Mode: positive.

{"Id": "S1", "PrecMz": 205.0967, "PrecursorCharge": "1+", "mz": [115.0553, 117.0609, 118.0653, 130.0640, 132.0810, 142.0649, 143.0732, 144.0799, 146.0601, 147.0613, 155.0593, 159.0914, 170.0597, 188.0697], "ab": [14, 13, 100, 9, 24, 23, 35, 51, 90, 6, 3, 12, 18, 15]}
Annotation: Putatively Tryptophan (C11H12N2O2, [M+H]+): NC(Cc1c[nH]c2ccccc12)C(=O)O. (Indoles and derivatives). tR 69 s.
Peaks: 115.0553 C9H7+ loss of C2H6N2O2; 118.0653 C8H8N+ from *c1c[nH]c2ccccc12; 132.0810 C9H10N+ from *Cc1c[nH]c2ccccc12; 142.0649 C10H8N+ loss of CH5NO2; 143.0732 C10H9N+•; 146.0601 C9H8NO+ loss of C2H5NO; 159.0914 C10H11N2+ tryptophan immonium; 170.0597 C11H8NO+ loss of H2O + NH3

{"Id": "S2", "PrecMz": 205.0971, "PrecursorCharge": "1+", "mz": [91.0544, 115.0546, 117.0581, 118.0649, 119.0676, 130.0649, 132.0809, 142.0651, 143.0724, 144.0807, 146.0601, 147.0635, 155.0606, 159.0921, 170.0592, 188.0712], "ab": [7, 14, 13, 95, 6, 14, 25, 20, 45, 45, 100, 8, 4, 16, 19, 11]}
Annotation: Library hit: Tryptophan; C11H12N2O2; [M+H]+; c1(CC(N)C(=O)O)c[nH]c2ccccc12. Belongs to Indoles and derivatives. tR 70 s.
Peaks: 91.0544 C7H7+; 115.0546 C9H7+ loss of C2H6N2O2; 117.0581 C8H7N+•; 118.0649 C8H8N+ from *c1c[nH]c2ccccc12; 130.0649 C9H8N+ indolylmethyl (quinolinium); 132.0809 C9H10N+ from *Cc1c[nH]c2ccccc12; 142.0651 C10H8N+ loss of CH5NO2; 143.0724 C10H9N+•; 144.0807 C10H10N+ loss of CH3NO2; 146.0601 C9H8NO+ loss of C2H5NO; 159.0921 C10H11N2+ tryptophan immonium; 188.0712 C11H10NO2+ loss of NH3

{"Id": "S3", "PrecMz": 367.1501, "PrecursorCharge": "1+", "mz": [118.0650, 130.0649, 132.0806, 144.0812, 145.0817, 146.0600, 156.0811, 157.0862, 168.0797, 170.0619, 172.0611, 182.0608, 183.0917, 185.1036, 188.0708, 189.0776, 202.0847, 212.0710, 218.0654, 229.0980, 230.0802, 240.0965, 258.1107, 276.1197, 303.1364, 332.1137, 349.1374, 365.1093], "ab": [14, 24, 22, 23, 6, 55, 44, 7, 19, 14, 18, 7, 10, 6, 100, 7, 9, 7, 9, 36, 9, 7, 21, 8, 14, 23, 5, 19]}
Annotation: C17H22N2O7, [M+H]+: 1-beta-D-Glucopyranosyl-L-tryptophan or an isomer (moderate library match). NC(Cc1cn(C2OC(CO)C(O)C(O)C2O)c2ccccc12)C(=O)O. (Nucleosides, nucleotides, and analogues > Nucleoside and nucleotide analogues). tR 71 s.
Peaks: 118.0650 C8H8N+; 130.0649 C9H8N+; 132.0806 C9H10N+; 144.0812 C10H10N+; 146.0600 C9H8NO+; 156.0811 C11H10N+; 172.0611 C7H10NO4+; 182.0608 C12H8NO+; 183.0917 C12H11N2+; 188.0708 C11H10NO2+; 218.0654 C8H12NO6+; 229.0980 C13H13N2O2+; 258.1107 C12H18O6+•; 332.1137 C17H18NO6+ loss of H2O + NH3

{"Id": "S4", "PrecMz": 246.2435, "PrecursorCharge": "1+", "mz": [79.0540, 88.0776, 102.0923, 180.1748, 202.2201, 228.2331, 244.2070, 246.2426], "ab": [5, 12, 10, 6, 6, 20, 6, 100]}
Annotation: Ion formula C14H32NO2+; adduct and structure open. Estimated probability 1.00. tR 310 s.
Peaks: 79.0540 C6H7+; 180.1748 C12H22N+ loss of C2H10O2; 228.2331 C14H30NO+ loss of H2O; 246.2426 C14H32NO2+ (precursor)

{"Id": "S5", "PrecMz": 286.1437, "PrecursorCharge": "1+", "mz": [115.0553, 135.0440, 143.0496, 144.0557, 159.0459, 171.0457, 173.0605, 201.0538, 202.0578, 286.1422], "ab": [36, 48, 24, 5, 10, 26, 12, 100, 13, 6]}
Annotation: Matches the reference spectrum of Piperine. Formula C17H19NO3, ion [M+H]+, structure C1CCCN(C(=O)C=CC=Cc2ccc3c(c2)OCO3)C1. (Alkaloids and derivatives). tR 373 s.
Peaks: 115.0553 C9H7+; 135.0440 C8H7O2+; 143.0496 C10H7O+; 173.0605 C11H9O2+ from *C=CC=Cc1ccc2c(c1)OCO2; 286.1422 C17H20NO3+ (precursor)

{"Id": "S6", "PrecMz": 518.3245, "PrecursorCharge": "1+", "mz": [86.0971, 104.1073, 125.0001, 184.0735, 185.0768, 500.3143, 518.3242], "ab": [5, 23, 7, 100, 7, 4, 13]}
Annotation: [M+H]+ of LPC 18:3, C26H48NO7P (rule-based lipid annotation). tR 394 s.
Peaks: 86.0971 C5H12N+; 104.1073 C5H14NO+; 125.0001 C2H6O4P+; 184.0735 C5H15NO4P+; 518.3242 C26H49NO7P+ (precursor)

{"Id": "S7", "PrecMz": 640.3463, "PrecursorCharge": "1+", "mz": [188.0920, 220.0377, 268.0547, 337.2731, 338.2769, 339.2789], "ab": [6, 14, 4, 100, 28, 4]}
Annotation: Ion formula C29H55NO12P+; adduct and structure open. Class: Glycerophospholipids. Estimated probability 1.00. tR 396 s.
Peaks: 188.0920 C8H14NO4+; 220.0377 C7H11NO5P+; 337.2731 C21H37O3+

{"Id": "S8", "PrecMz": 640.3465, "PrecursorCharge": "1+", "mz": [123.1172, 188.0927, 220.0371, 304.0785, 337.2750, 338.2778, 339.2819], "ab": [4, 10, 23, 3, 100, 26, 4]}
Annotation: Ion formula C29H55NO12P+; adduct and structure open. Class: Glycerophospholipids. Estimated probability 1.00. tR 397 s.
Peaks: 188.0927 C8H14NO4+; 220.0371 C7H11NO5P+; 337.2750 C21H37O3+

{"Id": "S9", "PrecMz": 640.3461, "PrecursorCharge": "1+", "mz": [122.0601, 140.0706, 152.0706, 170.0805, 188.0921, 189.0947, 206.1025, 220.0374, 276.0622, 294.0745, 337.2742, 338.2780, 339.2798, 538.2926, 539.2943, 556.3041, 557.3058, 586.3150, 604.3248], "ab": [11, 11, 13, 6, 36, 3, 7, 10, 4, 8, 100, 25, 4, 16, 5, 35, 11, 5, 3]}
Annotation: Ion C29H55NO12P+, likely [M+H]+ of C29H54NO12P; structure open. Class: Glycerophospholipids. Estimated probability 0.98. tR 402 s.
Peaks: 122.0601 C7H8NO+; 140.0706 C7H10NO2+; 152.0706 C8H10NO2+; 170.0805 C8H12NO3+; 188.0921 C8H14NO4+; 206.1025 C8H16NO5+; 220.0374 C7H11NO5P+; 294.0745 C10H17NO7P+; 337.2742 C21H37O3+; 538.2926 C28H45NO7P+; 556.3041 C28H47NO8P+ loss of CH8O4; 586.3150 C29H49NO9P+ loss of 3 H2O
Ranked candidates for C29H54NO12P [M+H]+: CCCCCC=CCC=CCCCCCCCC(=O)OCC(O)COP(=O)(O)OCCNCC1(O)OCC(O)C(O)C1O: 44%; CCCCCC=CCC=CCCCCCCCC(=O)OC(CO)COP(=O)(O)OCCNCC1(O)OCC(O)C(O)C1O: 27%; Hexosyl LPE 18:2, CCCCCC=CCC=CCCCCCCCC(=O)OC(CO)COP(=O)(O)OCCNC1OC(CO)C(O)C(O)C1O: 6%; other: 23%

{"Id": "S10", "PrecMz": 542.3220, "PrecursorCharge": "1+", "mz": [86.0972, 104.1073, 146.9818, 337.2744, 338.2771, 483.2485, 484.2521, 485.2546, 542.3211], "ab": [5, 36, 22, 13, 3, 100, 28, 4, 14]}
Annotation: Ion C26H50NNaO7P+, likely [M+Na]+ of C26H50NO7P; structure open. Class: Glycerophospholipids. Estimated probability 0.99. tR 413 s.
Peaks: 86.0972 C5H12N+; 104.1073 C5H14NO+; 146.9818 C2H5NaO4P+; 337.2744 C21H37O3+; 483.2485 C23H41NaO7P+ loss of C3H9N; 542.3211 C26H50NNaO7P+ (precursor)

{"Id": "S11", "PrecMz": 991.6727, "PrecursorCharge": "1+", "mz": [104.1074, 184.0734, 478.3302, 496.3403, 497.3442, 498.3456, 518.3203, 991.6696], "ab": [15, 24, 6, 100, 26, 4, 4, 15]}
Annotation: Ion formula C48H101N2O14P2+; adduct and structure open. Class: Glycerophospholipids. Estimated probability 0.98. tR 425 s.
Peaks: 104.1074 C5H14NO+; 184.0734 C5H15NO4P+; 478.3302 C24H49NO6P+; 496.3403 C24H51NO7P+; 991.6696 C48H101N2O14P2+ (precursor)

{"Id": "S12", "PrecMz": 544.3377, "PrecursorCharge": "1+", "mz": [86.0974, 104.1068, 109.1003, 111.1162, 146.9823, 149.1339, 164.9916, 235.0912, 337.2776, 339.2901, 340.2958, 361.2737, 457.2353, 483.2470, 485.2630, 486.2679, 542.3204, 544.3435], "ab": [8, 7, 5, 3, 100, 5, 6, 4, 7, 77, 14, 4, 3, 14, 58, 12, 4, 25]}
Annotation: Ion C26H52NNaO7P+, likely [M+Na]+ of C26H52NO7P; structure open. Class: Glycerophospholipids. Estimated probability 0.96. tR 428 s.
Peaks: 86.0974 C5H12N+; 104.1068 C5H14NO+; 146.9823 C2H5NaO4P+; 164.9916 C2H7NaO5P+; 339.2901 C21H39O3+; 361.2737 C23H37O3+; 485.2630 C23H43NaO7P+ loss of C3H9N; 544.3435 C26H52NNaO7P+ (precursor)

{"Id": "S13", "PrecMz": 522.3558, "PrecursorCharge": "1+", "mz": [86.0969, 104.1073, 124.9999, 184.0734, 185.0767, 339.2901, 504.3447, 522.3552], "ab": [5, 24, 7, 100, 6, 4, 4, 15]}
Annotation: Lipid: LPC 18:1 (C26H52NO7P, [M+H]+). The chain is known only by its carbons and double bonds. tR 434 s.
Peaks: 86.0969 C5H12N+; 104.1073 C5H14NO+; 124.9999 C2H6O4P+; 184.0734 C5H15NO4P+; 504.3447 C26H51NO6P+ loss of H2O; 522.3552 C26H53NO7P+ (precursor)

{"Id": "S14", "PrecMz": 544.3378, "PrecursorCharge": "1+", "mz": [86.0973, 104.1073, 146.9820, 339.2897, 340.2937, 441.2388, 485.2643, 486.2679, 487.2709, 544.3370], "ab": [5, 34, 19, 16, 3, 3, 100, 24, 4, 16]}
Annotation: Level 3: C26H52NO7P | [M+Na]+ | LPC 18:1 or isomer. Compound class: lysophosphatidylcholine. tR 434 s.
Peaks: 86.0973 C5H12N+; 104.1073 C5H14NO+; 146.9820 C2H5NaO4P+; 339.2897 C21H39O3+; 441.2388 C21H39NaO6P+; 485.2643 C23H43NaO7P+ loss of C3H9N; 544.3370 C26H52NNaO7P+ (precursor)

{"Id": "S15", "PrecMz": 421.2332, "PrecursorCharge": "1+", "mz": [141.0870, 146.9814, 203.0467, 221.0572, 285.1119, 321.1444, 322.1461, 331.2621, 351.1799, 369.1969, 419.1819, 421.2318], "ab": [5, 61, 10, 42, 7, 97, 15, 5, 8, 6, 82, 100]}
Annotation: Ion C18H39NaO7P+, likely [M+Na]+ of C18H39O7P; structure open. Class: Organic phosphoric acids and derivatives. Estimated probability 0.95. tR 446 s.
Peaks: 146.9814 C2H5NaO4P+; 321.1444 C12H27NaO6P+; 421.2318 C18H39NaO7P+ (precursor)
Ranked candidates for C18H39O7P [M+Na]+: Tri(butoxyethyl)phosphate, CCCCOCCOP(=O)(OCCOCCCC)OCCOCCCC: 16%; other: 84%

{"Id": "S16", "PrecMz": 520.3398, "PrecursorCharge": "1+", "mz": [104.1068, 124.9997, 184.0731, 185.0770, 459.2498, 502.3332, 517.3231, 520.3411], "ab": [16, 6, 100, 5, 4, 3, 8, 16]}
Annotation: Lipid: LPC 18:2 (C26H50NO7P, [M+H]+). tR 450 s.
Peaks: 104.1068 C5H14NO+; 124.9997 C2H6O4P+; 184.0731 C5H15NO4P+; 520.3411 C26H51NO7P+ (precursor)

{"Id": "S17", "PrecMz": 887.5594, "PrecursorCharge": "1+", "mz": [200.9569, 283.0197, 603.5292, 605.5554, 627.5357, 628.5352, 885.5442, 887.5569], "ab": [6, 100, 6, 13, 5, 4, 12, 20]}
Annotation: Ion C45H85NaO13P+, likely [M+Na]+ of C45H85O13P; structure open. Class: Glycerophospholipids. Estimated probability 0.97. tR 533 s.
Peaks: 200.9569 C4H3NaO6P+; 283.0197 C6H13NaO9P+; 887.5569 C45H85NaO13P+ (precursor)

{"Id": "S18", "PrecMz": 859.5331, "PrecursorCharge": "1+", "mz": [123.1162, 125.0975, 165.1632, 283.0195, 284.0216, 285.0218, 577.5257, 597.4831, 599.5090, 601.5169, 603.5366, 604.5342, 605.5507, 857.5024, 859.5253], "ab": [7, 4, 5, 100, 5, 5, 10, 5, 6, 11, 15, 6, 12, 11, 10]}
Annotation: Ion C43H81NaO13P+, likely [M+Na]+ of C43H81O13P; structure open. Class: Glycerophospholipids. Estimated probability 0.91. tR 546 s.
Peaks: 123.1162 C9H15+; 165.1632 C12H21+; 283.0195 C6H13NaO9P+; 601.5169 C37H70NaO4+; 603.5366 C39H71O4+; 859.5253 C43H81NaO13P+ (precursor)

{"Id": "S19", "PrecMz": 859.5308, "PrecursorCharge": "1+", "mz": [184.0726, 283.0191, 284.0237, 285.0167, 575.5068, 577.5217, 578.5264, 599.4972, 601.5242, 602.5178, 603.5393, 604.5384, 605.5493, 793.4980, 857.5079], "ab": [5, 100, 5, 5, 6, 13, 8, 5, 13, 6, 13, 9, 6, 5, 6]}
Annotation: Ion C43H81NaO13P+, likely [M+Na]+ of C43H81O13P; structure open. Class: Glycerophospholipids. Estimated probability 0.94. tR 559 s.
Peaks: 283.0191 C6H13NaO9P+; 577.5217 C37H69O4+

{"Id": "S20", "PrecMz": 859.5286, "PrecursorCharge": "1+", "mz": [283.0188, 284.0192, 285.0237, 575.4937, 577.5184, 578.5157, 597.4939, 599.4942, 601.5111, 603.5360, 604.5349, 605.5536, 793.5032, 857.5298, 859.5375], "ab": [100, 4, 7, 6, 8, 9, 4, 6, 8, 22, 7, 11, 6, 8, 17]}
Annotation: Ion C43H81NaO13P+, likely [M+Na]+ of C43H81O13P; structure open. Class: Glycerophospholipids. Estimated probability 0.90. tR 563 s.
Peaks: 283.0188 C6H13NaO9P+; 603.5360 C39H71O4+; 605.5536 C39H73O4+; 859.5375 C43H81NaO13P+ (precursor)

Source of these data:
Source given for the study: food metagenome
Mass spectrometer: maXis
Extract: ethanol
Material: food and beverage
Method: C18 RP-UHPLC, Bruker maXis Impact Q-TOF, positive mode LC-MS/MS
Title: Global Foodomics dataset 3500
Keywords: food
Accession: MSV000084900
